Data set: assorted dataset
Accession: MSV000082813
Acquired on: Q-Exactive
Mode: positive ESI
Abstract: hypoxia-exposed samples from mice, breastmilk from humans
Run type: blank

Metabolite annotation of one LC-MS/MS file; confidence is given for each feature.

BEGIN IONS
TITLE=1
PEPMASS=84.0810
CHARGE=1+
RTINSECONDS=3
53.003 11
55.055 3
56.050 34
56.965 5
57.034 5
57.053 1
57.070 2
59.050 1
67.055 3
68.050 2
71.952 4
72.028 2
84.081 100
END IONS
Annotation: Ion formula C5H10N+; adduct and structure open.
Peak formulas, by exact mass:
m/z 55.055 C4H7+
m/z 56.050 C3H6N+
m/z 57.070 C4H9+
m/z 67.055 C5H7+
m/z 68.050 C4H6N+
m/z 84.081 precursor

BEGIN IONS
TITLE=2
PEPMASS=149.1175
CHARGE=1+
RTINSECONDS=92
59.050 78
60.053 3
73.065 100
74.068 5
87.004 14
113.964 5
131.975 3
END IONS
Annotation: Ion C7H17O3+, likely [M+H]+ of C7H16O3; structure open. Class: Organooxygen compounds.
Peak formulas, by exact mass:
m/z 59.050 C3H7O+
m/z 73.065 C4H9O+
Structure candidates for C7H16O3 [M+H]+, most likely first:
0.13 1-(1-methoxypropan-2-yloxy)propan-2-ol, COCC(C)OCC(C)O
0.05 2-(2-methoxypropoxy)propan-1-ol, COC(C)COC(C)CO
0.82 none of these

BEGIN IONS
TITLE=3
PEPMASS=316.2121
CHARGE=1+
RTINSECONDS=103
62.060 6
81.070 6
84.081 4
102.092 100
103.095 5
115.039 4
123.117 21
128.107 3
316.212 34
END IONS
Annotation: Ion C16H30NO5+, likely [M+H]+ of C16H29NO5; structure open. Class: Fatty Acyls.
Peak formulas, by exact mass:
m/z 62.060 C2H8NO+
m/z 81.070 C6H9+
m/z 102.092 C5H12NO+
m/z 115.039 C5H7O3+
m/z 123.117 C9H15+
m/z 316.212 precursor
Structure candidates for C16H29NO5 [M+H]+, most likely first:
0.11 COC(=O)CCC(=O)OCCN1C(C)(C)CC(O)CC1(C)C
0.03 CC1(C)CC(OC(=O)CCCC(=O)O)CC(C)(C)N1CCO (in silico)
0.03 COC(=O)CCC(=O)OC1CC(C)(C)N(CCO)C(C)(C)C1 (in silico)
0.83 none of these

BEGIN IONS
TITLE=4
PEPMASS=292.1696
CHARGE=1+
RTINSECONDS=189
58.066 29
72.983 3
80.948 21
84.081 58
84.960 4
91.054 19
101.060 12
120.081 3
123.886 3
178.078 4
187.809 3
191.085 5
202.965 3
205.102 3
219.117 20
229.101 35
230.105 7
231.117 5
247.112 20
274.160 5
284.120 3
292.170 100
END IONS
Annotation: Ion C20H22NO+, likely [M+H]+ of C20H21NO; structure open. Class: Dibenzocycloheptenes.
Peak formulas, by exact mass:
m/z 58.066 C3H8N+
m/z 84.081 C5H10N+
m/z 91.054 C7H7+
m/z 120.081 C8H10N+
m/z 191.085 C15H11+
m/z 205.102 C16H13+
m/z 219.117 C17H15+
m/z 229.101 C18H13+
m/z 231.117 C18H15+
m/z 247.112 C18H15O+
m/z 274.160 C20H20N+
m/z 292.170 precursor
Structure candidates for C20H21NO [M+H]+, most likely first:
0.24 CN(C)CCC=C1c2ccccc2C2OC2c2ccccc21
0.14 CN(C)CCC=C1c2ccccc2CC(=O)c2ccccc21 (in silico)
0.62 none of these

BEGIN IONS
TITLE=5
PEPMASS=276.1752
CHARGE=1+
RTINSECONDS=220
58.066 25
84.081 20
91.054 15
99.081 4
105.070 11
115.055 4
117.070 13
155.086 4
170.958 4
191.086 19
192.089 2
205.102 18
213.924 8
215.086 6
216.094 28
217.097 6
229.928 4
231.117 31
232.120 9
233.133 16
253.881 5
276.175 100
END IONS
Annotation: Ion C20H22N+, likely [M+H]+ of C20H21N; structure open. Class: Dibenzocycloheptenes.
Peak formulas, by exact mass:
m/z 58.066 C3H8N+
m/z 84.081 C5H10N+
m/z 91.054 C7H7+
m/z 105.070 C8H9+
m/z 115.055 C9H7+
m/z 117.070 C9H9+
m/z 155.086 C12H11+
m/z 191.086 C15H11+
m/z 205.102 C16H13+
m/z 216.094 C17H12+•
m/z 231.117 C18H15+
m/z 233.133 C18H17+
m/z 276.175 precursor
Structure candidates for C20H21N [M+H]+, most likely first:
0.46 cyclobenzaprine, CN(C)CCC=C1c2ccccc2C=Cc2ccccc21
0.06 CN(C)CCC=C1C=c2ccccc2=Cc2ccccc21
0.48 none of these

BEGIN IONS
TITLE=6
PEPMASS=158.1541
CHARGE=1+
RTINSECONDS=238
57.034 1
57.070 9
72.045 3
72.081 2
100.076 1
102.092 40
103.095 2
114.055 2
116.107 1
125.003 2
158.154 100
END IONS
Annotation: Ion C9H20NO+, likely [M+H]+ of C9H19NO; structure open.
Peak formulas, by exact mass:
m/z 57.070 C4H9+
m/z 72.045 C3H6NO+
m/z 72.081 C4H10N+
m/z 102.092 C5H12NO+
m/z 158.154 precursor

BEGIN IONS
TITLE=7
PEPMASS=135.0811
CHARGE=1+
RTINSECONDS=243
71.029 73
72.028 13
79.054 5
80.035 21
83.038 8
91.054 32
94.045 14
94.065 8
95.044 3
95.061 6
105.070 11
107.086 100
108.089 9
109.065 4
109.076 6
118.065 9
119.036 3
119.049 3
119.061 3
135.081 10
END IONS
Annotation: Ion C9H11O+, likely [M+H]+ of C9H10O; structure open.
Peak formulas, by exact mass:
m/z 79.054 C6H7+
m/z 91.054 C7H7+
m/z 105.070 C8H9+
m/z 107.086 C8H11+
m/z 135.081 precursor
Structure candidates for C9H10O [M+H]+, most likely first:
0.13 2,4-Dimethylbenzaldehyde, Cc1ccc(C=O)c(C)c1
0.09 3,4-Dimethylbenzaldehyde, Cc1ccc(C=O)cc1C
0.05 3,5-Dimethylbenzaldehyde, Cc1cc(C)cc(C=O)c1
0.04 2,3-Dimethylbenzaldehyde, Cc1cccc(C=O)c1C
0.69 none of these

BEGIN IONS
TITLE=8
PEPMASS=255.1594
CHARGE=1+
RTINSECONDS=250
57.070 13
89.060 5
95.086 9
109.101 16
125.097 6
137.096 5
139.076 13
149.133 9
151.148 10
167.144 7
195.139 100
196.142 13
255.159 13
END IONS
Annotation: Ion formula C14H23O4+; adduct and structure open.
Peak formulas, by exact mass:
m/z 57.070 C4H9+
m/z 95.086 C7H11+
m/z 109.101 C8H13+
m/z 125.097 C8H13O+
m/z 137.096 C9H13O+
m/z 139.076 C8H11O2+
m/z 149.133 C11H17+
m/z 151.148 C11H19+
m/z 167.144 C11H19O+
m/z 195.139 C12H19O2+
m/z 255.159 precursor

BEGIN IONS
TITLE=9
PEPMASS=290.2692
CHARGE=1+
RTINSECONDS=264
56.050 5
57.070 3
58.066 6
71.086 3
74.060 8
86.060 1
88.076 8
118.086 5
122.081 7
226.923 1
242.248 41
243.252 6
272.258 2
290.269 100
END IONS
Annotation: Ion C16H36NO3+, likely [M+H]+ of C16H35NO3; structure open. Class: Organonitrogen compounds.
Peak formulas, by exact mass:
m/z 56.050 C3H6N+
m/z 57.070 C4H9+
m/z 58.066 C3H8N+
m/z 71.086 C5H11+
m/z 74.060 C3H8NO+
m/z 88.076 C4H10NO+
m/z 118.086 C5H12NO2+
m/z 122.081 C4H12NO3+
m/z 242.248 C15H32NO+
m/z 272.258 C16H34NO2+
m/z 290.269 precursor
Structure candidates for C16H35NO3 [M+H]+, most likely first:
0.49 N,N-bis(2-hydroxyethyl)dodecan-1-amine oxide, CCCCCCCCCCCC[N+]([O-])(CCO)CCO
0.51 none of these

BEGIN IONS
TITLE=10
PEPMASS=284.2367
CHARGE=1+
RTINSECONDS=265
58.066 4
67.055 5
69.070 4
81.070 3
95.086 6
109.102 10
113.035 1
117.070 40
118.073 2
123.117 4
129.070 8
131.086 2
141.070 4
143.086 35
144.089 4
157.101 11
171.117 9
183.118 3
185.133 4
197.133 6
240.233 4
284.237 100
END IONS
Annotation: Ion formula C20H30N+; adduct and structure open.
Peak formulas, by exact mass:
m/z 58.066 C3H8N+
m/z 67.055 C5H7+
m/z 69.070 C5H9+
m/z 81.070 C6H9+
m/z 95.086 C7H11+
m/z 109.102 C8H13+
m/z 117.070 C9H9+
m/z 123.117 C9H15+
m/z 129.070 C10H9+
m/z 131.086 C10H11+
m/z 141.070 C11H9+
m/z 143.086 C11H11+
m/z 157.101 C12H13+
m/z 171.117 C13H15+
m/z 183.118 C14H15+
m/z 185.133 C14H17+
m/z 197.133 C15H17+
m/z 284.237 precursor

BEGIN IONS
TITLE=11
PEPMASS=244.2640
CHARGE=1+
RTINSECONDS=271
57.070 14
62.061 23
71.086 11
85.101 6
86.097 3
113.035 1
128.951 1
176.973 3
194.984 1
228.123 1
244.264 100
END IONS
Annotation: Ion C15H34NO+, likely [M+H]+ of C15H33NO; structure open.
Peak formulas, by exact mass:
m/z 57.070 C4H9+
m/z 62.061 C2H8NO+
m/z 71.086 C5H11+
m/z 85.101 C6H13+
m/z 86.097 C5H12N+
m/z 244.264 precursor
Structure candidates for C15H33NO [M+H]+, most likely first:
0.16 2-(tridecan-2-ylamino)ethanol, CCCCCCCCCCCC(C)NCCO
0.84 none of these

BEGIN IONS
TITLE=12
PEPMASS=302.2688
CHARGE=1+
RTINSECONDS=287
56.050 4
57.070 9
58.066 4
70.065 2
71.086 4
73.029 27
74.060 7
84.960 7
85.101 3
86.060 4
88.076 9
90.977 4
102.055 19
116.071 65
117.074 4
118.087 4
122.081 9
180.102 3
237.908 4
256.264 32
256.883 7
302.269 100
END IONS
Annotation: Ion formula C17H36NO3+; adduct and structure open.
Peak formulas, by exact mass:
m/z 56.050 C3H6N+
m/z 57.070 C4H9+
m/z 58.066 C3H8N+
m/z 71.086 C5H11+
m/z 73.029 C3H5O2+
m/z 74.060 C3H8NO+
m/z 85.101 C6H13+
m/z 86.060 C4H8NO+
m/z 88.076 C4H10NO+
m/z 102.055 C4H8NO2+
m/z 116.071 C5H10NO2+
m/z 118.087 C5H12NO2+
m/z 122.081 C4H12NO3+
m/z 256.264 C16H34NO+
m/z 302.269 precursor

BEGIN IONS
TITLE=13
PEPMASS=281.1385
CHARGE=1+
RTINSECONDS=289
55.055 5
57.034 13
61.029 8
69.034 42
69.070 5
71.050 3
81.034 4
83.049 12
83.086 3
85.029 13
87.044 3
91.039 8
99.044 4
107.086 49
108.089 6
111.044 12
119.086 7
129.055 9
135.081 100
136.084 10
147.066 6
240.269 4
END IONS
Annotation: Ion formula C15H21O5+; adduct and structure open.
Peak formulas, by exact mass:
m/z 55.055 C4H7+
m/z 57.034 C3H5O+
m/z 61.029 C2H5O2+
m/z 69.034 C4H5O+
m/z 69.070 C5H9+
m/z 83.049 C5H7O+
m/z 85.029 C4H5O2+
m/z 91.039 C3H7O3+
m/z 107.086 C8H11+
m/z 111.044 C6H7O2+
m/z 119.086 C9H11+
m/z 129.055 C6H9O3+
m/z 135.081 C9H11O+
m/z 147.066 C6H11O4+
Structure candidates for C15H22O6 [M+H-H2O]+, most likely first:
0.27 Cc1ccc(C2OC(CO)C(O)C(C(O)CO)O2)cc1C
0.09 Cc1ccc(C2OCC(O)C(C(O)C(O)CO)O2)cc1C
0.07 Cc1ccc(C2OCC(O)C(C(O)C(O)CO)O2)c(C)c1
0.57 none of these

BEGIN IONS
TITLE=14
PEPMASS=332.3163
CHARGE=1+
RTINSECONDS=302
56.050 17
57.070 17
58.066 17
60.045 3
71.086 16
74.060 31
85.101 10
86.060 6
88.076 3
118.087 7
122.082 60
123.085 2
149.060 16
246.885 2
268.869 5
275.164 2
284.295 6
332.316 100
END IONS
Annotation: Ion formula C19H42NO3+; adduct and structure open. Class: Organonitrogen compounds.
Peak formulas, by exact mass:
m/z 56.050 C3H6N+
m/z 57.070 C4H9+
m/z 58.066 C3H8N+
m/z 60.045 C2H6NO+
m/z 71.086 C5H11+
m/z 74.060 C3H8NO+
m/z 85.101 C6H13+
m/z 86.060 C4H8NO+
m/z 88.076 C4H10NO+
m/z 118.087 C5H12NO2+
m/z 122.082 C4H12NO3+
m/z 284.295 C18H38NO+
m/z 332.316 precursor
Structure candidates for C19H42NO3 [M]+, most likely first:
0.15 CCCCCCCCCCCCCCC[N+](O)(CCO)CCO (in silico)
0.85 none of these

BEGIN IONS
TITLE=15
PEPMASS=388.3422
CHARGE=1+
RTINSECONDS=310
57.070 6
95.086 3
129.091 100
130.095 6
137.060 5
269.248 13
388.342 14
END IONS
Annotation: Formula only (level 4): ion C22H46NO4+; adduct uncertain.
Peak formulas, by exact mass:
m/z 57.070 C4H9+
m/z 129.091 C7H13O2+
m/z 137.060 C8H9O2+
m/z 269.248 C17H33O2+
m/z 388.342 precursor

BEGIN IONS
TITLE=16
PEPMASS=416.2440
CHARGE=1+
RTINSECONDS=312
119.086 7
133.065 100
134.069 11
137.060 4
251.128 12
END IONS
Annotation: Ion C24H34NO5+, likely [M+NH4]+ of C24H30O5; structure open.
Peak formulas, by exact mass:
m/z 119.086 C9H11+
m/z 133.065 C9H9O+
m/z 251.128 C14H19O4+

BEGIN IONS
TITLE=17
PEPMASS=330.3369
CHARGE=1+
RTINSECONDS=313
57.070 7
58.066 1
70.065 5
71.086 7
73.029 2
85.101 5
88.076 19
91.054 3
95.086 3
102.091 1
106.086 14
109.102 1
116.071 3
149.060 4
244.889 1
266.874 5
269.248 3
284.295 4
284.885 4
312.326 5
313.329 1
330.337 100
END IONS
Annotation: Ion formula C20H44NO2+; adduct and structure open.
Peak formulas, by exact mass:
m/z 57.070 C4H9+
m/z 71.086 C5H11+
m/z 73.029 C3H5O2+
m/z 85.101 C6H13+
m/z 95.086 C7H11+
m/z 109.102 C8H13+
m/z 284.295 C18H38NO+
m/z 312.326 C20H42NO+
m/z 330.337 precursor

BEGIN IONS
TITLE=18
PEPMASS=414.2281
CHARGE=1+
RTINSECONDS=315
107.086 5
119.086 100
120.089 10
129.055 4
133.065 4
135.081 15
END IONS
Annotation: Ion C24H32NO5+, likely [M+NH4]+ of C24H28O5; structure open.
Peak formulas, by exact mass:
m/z 107.086 C8H11+
m/z 119.086 C9H11+
m/z 129.055 C6H9O3+
m/z 135.081 C9H11O+

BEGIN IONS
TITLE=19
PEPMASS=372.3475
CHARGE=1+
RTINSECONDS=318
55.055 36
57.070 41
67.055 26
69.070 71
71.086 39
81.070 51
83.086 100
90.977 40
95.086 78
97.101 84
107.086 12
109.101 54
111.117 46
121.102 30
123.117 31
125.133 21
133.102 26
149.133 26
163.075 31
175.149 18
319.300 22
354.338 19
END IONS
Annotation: Ion formula C22H46NO3+; adduct and structure open.
Peak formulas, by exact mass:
m/z 55.055 C4H7+
m/z 57.070 C4H9+
m/z 67.055 C5H7+
m/z 69.070 C5H9+
m/z 71.086 C5H11+
m/z 81.070 C6H9+
m/z 83.086 C6H11+
m/z 95.086 C7H11+
m/z 97.101 C7H13+
m/z 107.086 C8H11+
m/z 109.101 C8H13+
m/z 111.117 C8H15+
m/z 121.102 C9H13+
m/z 123.117 C9H15+
m/z 125.133 C9H17+
m/z 133.102 C10H13+
m/z 149.133 C11H17+
m/z 175.149 C13H19+
m/z 319.300 C22H39O+
m/z 354.338 C22H44NO2+

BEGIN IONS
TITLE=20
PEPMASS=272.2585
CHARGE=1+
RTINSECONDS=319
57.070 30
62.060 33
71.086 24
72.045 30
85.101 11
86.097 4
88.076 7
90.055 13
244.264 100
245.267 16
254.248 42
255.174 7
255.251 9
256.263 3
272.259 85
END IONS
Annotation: Ion C16H34NO2+, likely [M+H]+ of C16H33NO2; structure open.
Peak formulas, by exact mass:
m/z 57.070 C4H9+
m/z 62.060 C2H8NO+
m/z 71.086 C5H11+
m/z 72.045 C3H6NO+
m/z 85.101 C6H13+
m/z 86.097 C5H12N+
m/z 88.076 C4H10NO+
m/z 90.055 C3H8NO2+
m/z 244.264 C15H34NO+
m/z 254.248 C16H32NO+
m/z 272.259 precursor

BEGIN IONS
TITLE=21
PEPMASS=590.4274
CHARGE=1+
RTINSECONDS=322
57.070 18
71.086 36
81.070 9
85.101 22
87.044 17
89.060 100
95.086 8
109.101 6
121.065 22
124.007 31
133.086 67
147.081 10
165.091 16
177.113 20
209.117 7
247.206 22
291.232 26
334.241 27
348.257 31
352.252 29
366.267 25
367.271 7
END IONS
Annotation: Ion formula C31H60NO9+; adduct and structure open.
Peak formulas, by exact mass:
m/z 57.070 C4H9+
m/z 71.086 C5H11+
m/z 81.070 C6H9+
m/z 85.101 C6H13+
m/z 87.044 C4H7O2+
m/z 95.086 C7H11+
m/z 109.101 C8H13+
m/z 121.065 C8H9O+
m/z 147.081 C10H11O+
m/z 165.091 C10H13O2+
m/z 209.117 C12H17O3+
m/z 247.206 C17H27O+
m/z 291.232 C19H31O2+

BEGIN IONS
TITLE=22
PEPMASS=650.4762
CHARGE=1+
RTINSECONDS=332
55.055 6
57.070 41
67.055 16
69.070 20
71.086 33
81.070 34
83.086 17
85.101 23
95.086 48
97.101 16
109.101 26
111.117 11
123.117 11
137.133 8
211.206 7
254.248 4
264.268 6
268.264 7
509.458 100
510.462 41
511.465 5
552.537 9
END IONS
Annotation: phosphatidylethanolamine; PE 29:0; C34H68NO8P; [M+H]+. Only the total of carbons and double bonds is known.
Peak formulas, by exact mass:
m/z 55.055 C4H7+
m/z 57.070 C4H9+
m/z 67.055 C5H7+
m/z 69.070 C5H9+
m/z 71.086 C5H11+
m/z 81.070 C6H9+
m/z 83.086 C6H11+
m/z 85.101 C6H13+
m/z 95.086 C7H11+
m/z 97.101 C7H13+
m/z 109.101 C8H13+
m/z 111.117 C8H15+
m/z 123.117 C9H15+
m/z 137.133 C10H17+
m/z 211.206 C14H27O+
m/z 254.248 C16H32NO+
m/z 264.268 C18H34N+
m/z 268.264 C17H34NO+
m/z 509.458 C32H61O4+

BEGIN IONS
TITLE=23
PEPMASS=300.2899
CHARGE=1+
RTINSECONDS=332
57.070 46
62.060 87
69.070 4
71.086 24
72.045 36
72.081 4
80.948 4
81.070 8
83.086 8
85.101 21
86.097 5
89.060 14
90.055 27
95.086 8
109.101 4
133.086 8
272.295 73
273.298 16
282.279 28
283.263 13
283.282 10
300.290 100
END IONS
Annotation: Level 3: NAE 16:0 | C18H37NO2 | [M+H]+.
Peak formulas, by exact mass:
m/z 57.070 C4H9+
m/z 62.060 C2H8NO+
m/z 69.070 C5H9+
m/z 71.086 C5H11+
m/z 72.045 C3H6NO+
m/z 72.081 C4H10N+
m/z 81.070 C6H9+
m/z 83.086 C6H11+
m/z 85.101 C6H13+
m/z 90.055 C3H8NO2+
m/z 95.086 C7H11+
m/z 109.101 C8H13+
m/z 272.295 C17H38NO+
m/z 282.279 C18H36NO+
m/z 283.263 C18H35O2+
m/z 300.290 precursor

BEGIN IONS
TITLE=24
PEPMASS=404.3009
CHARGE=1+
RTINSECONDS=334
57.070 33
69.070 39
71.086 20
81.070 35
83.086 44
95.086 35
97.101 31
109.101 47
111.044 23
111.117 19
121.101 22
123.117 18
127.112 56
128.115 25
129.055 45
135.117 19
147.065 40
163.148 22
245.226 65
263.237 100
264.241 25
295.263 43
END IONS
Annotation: Ion C21H42NO6+, likely [M+NH4]+ of C21H38O6; structure open.
Peak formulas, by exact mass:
m/z 57.070 C4H9+
m/z 69.070 C5H9+
m/z 71.086 C5H11+
m/z 81.070 C6H9+
m/z 83.086 C6H11+
m/z 95.086 C7H11+
m/z 97.101 C7H13+
m/z 109.101 C8H13+
m/z 111.044 C6H7O2+
m/z 111.117 C8H15+
m/z 121.101 C9H13+
m/z 123.117 C9H15+
m/z 127.112 C8H15O+
m/z 129.055 C6H9O3+
m/z 135.117 C10H15+
m/z 147.065 C6H11O4+
m/z 163.148 C12H19+
m/z 245.226 C18H29+
m/z 263.237 C18H31O+
m/z 295.263 C19H35O2+

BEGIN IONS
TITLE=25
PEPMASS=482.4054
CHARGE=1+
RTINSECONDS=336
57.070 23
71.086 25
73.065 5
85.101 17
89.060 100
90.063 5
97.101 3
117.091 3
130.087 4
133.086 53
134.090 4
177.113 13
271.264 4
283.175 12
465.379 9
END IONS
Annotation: Ion C25H56NO7+, likely [M+NH4]+ of C25H52O7; structure open. Class: Organooxygen compounds.
Peak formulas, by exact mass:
m/z 57.070 C4H9+
m/z 71.086 C5H11+
m/z 73.065 C4H9O+
m/z 85.101 C6H13+
m/z 283.175 C12H27O7+
m/z 465.379 C25H53O7+
Structure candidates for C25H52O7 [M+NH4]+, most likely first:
0.30 CCCCCCCCCCCCCOCCOCCOCCOCCOCCOCCO
0.11 CC(C)CCCCCCCCCCOCCOCCOCCOCCOCCOCCO
0.59 none of these
